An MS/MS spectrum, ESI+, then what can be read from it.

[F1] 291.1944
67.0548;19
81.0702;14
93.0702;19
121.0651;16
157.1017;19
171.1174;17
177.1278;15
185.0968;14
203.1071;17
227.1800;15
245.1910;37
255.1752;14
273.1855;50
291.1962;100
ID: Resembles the [M+H-H2O]+ spectrum of Prostaglandin A1 (CCCCCC(O)C=CC1C=CC(=O)C1CCCCCCC(=O)O, m/z 319.2268); the precursor differs by -C2H4. Ion formula C18H27O3+. The formula is firmer than the structure.
Peaks:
  291.1962: precursor
  273.1855: C18H25O2+ (loss of H2O)
  255.1752: C18H23O+ (loss of 2 H2O)
  245.1910: C17H25O+ (loss of CH2O2)
  227.1800: C17H23+ (loss of CH2O2 + H2O)
  171.1174: C13H15+
  157.1017: C12H13+
  121.0651: C8H9O+
  93.0702: C7H9+
  81.0702: C6H9+
  67.0548: C5H7+

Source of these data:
MS platform: Q Exactive
Sample: method: Q Exactive, positive mode; material: chemical standard; run type: standard
Title: MSMS-Chooser Methods - Q Exactive
